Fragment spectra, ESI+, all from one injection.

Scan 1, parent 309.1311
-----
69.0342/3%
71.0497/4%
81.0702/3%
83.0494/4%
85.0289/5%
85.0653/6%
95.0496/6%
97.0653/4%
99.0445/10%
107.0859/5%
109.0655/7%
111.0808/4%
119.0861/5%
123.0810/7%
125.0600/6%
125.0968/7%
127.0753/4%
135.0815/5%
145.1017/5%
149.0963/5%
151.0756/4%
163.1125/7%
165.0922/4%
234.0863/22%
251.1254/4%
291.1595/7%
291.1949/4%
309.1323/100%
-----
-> C14H22NaO6+; most likely C14H22O6 as [M+Na]+. No structure assigned. Class: Benzene and substituted derivatives. Observed at 2.6 min.
Possible structures for C14H22O6 [M+Na]+ (probability): COc1cc(CCCO)cc(OC)c1OC(CO)CO: 0.52; none of these: 0.48
Fragment ions: 309.1323 C14H22NaO6+ (precursor); 251.1254 C12H20NaO4+ (loss of C2H2O2); 234.0863 C11H15NaO4+•; 163.1125 C11H15O+; 151.0756 C9H11O2+; 149.0963 C10H13O+; 145.1017 C11H13+; 135.0815 C9H11O+; 127.0753 C7H11O2+; 125.0968 C8H13O+; 125.0600 C7H9O2+; 123.0810 C8H11O+; 119.0861 C9H11+; 111.0808 C7H11O+; 109.0655 C7H9O+; 107.0859 C8H11+; 99.0445 C5H7O2+; 97.0653 C6H9O+; 95.0496 C6H7O+; 85.0653 C5H9O+; 85.0289 C4H5O2+; 83.0494 C5H7O+; 81.0702 C6H9+; 71.0497 C4H7O+; 69.0342 C4H5O+

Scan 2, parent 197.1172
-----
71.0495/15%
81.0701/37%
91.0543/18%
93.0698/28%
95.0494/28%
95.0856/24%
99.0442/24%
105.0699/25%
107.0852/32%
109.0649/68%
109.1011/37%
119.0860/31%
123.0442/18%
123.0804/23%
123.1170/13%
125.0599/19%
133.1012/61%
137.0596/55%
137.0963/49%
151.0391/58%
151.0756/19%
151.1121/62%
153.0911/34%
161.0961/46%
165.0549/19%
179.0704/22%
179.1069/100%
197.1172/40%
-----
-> Level 3: related to the [M+H-H2O]+ ion of 5-(6-Methyl-6-hydroxyheptyl)furan-2(5H)-one, CC(C)(O)CCCCCC1C=CC(=O)O1, with +O -CH2 (+1.9793 Da). That gives C11H17O3+. Treat the relationship as a lead only. Observed at 2.6 min.
Fragment ions: 197.1172 C11H17O3+ (precursor); 179.1069 C11H15O2+ (loss of H2O); 161.0961 C11H13O+ (loss of 2 H2O); 153.0911 C9H13O2+ (loss of C2H4O); 151.1121 C10H15O+ (loss of CH2O2); 151.0756 C9H11O2+ (loss of C2H6O); 137.0963 C9H13O+ (loss of C2H4O2); 137.0596 C8H9O2+ (loss of C3H8O); 133.1012 C10H13+ (loss of CH2O2 + H2O); 125.0599 C7H9O2+ (loss of C4H8O); 123.1170 C9H15+ (loss of C2H2O3); 123.0804 C8H11O+ (loss of C3H6O2); 123.0442 C7H7O2+ (loss of C4H10O); 119.0860 C9H11+ (loss of C2H6O3); 109.1011 C8H13+ (loss of C3H4O3); 109.0649 C7H9O+ (loss of C4H8O2); 107.0852 C8H11+ (loss of C3H6O3); 105.0699 C8H9+ (loss of C3H8O3); 99.0442 C5H7O2+ (loss of C6H10O); 95.0856 C7H11+; 95.0494 C6H7O+; 93.0698 C7H9+; 81.0701 C6H9+; 71.0495 C4H7O+

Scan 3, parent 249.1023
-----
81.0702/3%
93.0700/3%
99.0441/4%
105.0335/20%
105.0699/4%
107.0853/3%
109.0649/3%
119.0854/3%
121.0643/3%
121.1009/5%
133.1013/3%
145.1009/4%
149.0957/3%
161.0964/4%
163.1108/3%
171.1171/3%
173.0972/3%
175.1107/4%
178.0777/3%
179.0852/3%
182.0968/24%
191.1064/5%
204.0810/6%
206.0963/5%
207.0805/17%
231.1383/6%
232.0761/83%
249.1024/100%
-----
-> C16H13N2O+; most likely C16H12N2O as [M+H]+. No structure assigned. Observed at 3.9 min.
Possible structures for C16H12N2O [M+H]+ (probability): 2-cyano-3,3-diphenylprop-2-enamide, N#CC(C(N)=O)=C(c1ccccc1)c1ccccc1: 0.51; 5-imino-3,4-diphenylpyrrol-2-one, N=C1NC(=O)C(c2ccccc2)=C1c1ccccc1: 0.03; none of these: 0.46
Fragment ions: 249.1024 C16H13N2O+ (precursor); 232.0761 C16H10NO+ (loss of NH3); 207.0805 C15H11O+ (loss of CH2N2); 206.0963 C15H12N+ (loss of HNCO); 204.0810 C15H10N+ (loss of CH3NO); 182.0968 C13H12N+ (loss of C3HNO); 121.0643 C8H9O+; 105.0699 C8H9+; 105.0335 C7H5O+

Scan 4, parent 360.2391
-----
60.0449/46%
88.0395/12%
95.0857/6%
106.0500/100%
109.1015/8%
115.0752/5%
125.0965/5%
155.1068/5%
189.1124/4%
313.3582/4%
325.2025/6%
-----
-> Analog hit: Ser-C13:0 | CCCCCCCCCCCCC(=O)NC(CO)C(=O)O | [M+H]+ | delta +58.0055 | +C2H2O2. That gives C18H33NO6 ([M+H]+). The formula is firmer than the structure. Observed at 4.9 min.
Fragment ions: 155.1068 C9H15O2+; 125.0965 C8H13O+; 115.0752 C6H11O2+; 109.1015 C8H13+; 106.0500 C3H8NO3+; 95.0857 C7H11+; 88.0395 C3H6NO2+; 60.0449 C2H6NO+

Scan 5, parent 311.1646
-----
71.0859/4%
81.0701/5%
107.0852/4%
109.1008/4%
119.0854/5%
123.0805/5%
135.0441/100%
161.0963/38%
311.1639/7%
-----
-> The ion is C20H23O3+. Class: Linear 1,3-diarylpropanoids. Observed at 5.5 min.
Fragment ions: 311.1639 C20H23O3+ (precursor); 161.0963 C11H13O+; 135.0441 C8H7O2+; 123.0805 C8H11O+; 119.0854 C9H11+; 81.0701 C6H9+; 71.0859 C5H11+

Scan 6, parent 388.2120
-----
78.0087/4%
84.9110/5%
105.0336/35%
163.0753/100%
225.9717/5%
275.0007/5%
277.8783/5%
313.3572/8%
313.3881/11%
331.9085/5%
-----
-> The ion is C22H30NO5+. Observed at 5.5 min.
Fragment ions: 163.0753 C10H11O2+; 105.0336 C7H5O+

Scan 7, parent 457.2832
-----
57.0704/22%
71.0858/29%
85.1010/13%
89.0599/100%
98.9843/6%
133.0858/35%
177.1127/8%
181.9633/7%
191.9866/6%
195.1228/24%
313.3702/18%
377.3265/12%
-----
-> C21H45O8S+; most likely C21H44O8S as [M+H]+. No structure assigned. Observed at 5.6 min.
Possible structures for C21H44O8S [M+H]+ (probability): CCCCCCCCCCCCCOCCOCCOCCOCCOS(=O)(=O)O: 0.30; none of these: 0.70
Fragment ions: 377.3265 C21H45O5+ (loss of SO3); 195.1228 C8H19O5+; 177.1127 C8H17O4+; 133.0858 C6H13O3+; 89.0599 C4H9O2+; 85.1010 C6H13+; 71.0858 C5H11+; 57.0704 C4H9+

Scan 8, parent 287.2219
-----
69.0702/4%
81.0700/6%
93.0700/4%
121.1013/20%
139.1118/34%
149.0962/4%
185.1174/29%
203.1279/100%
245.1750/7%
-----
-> C16H31O4+; most likely C16H30O4 as [M+H]+. No structure assigned. Class: Fatty Acyls. Observed at 6.0 min.
Possible structures for C16H30O4 [M+H]+ (probability): Diisopropyl sebacate, CC(C)OC(=O)CCCCCCCCC(=O)OC(C)C: 0.30; none of these: 0.70
Fragment ions: 245.1750 C13H25O4+ (loss of C3H6); 203.1279 C10H19O4+ (loss of C6H12); 185.1174 C10H17O3+; 139.1118 C9H15O+; 121.1013 C9H13+; 81.0700 C6H9+

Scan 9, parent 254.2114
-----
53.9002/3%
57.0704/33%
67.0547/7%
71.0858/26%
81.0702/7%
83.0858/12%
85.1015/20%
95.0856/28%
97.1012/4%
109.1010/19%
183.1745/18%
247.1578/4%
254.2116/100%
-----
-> The ion is C15H28NO2+. Observed at 6.2 min.
Fragment ions: 254.2116 C15H28NO2+ (precursor); 183.1745 C12H23O+ (loss of C3H5NO); 109.1010 C8H13+; 97.1012 C7H13+; 95.0856 C7H11+; 85.1015 C6H13+; 83.0858 C6H11+; 81.0702 C6H9+; 71.0858 C5H11+; 67.0547 C5H7+; 57.0704 C4H9+

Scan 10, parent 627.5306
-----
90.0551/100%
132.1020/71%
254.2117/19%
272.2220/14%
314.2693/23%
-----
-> The ion is C36H71N2O6+. Class: Carboxylic acids and derivatives. Observed at 6.2 min.
Possible structures for C18H35NO3 [2M+H]+ (probability): propan-2-yl 2-[dodecanoyl(methyl)amino]acetate, CCCCCCCCCCCC(=O)N(C)CC(=O)OC(C)C: 0.30; propan-2-yl (2S)-2-(dodecanoylamino)propanoate, CCCCCCCCCCCC(=O)NC(C)C(=O)OC(C)C: 0.08; propyl 2-[dodecanoyl(methyl)amino]acetate, CCCCCCCCCCCC(=O)N(C)CC(=O)OCCC: 0.04; none of these: 0.58
Fragment ions: 314.2693 C18H36NO3+; 272.2220 C15H30NO3+; 254.2117 C15H28NO2+; 132.1020 C6H14NO2+; 90.0551 C3H8NO2+

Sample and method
Species: Homo sapiens
Mass spectrometer: Q Exactive
Material: skin swab
Title: Pharm vs Control Skin study
Keywords: Skin, Metabolomics, Drugs
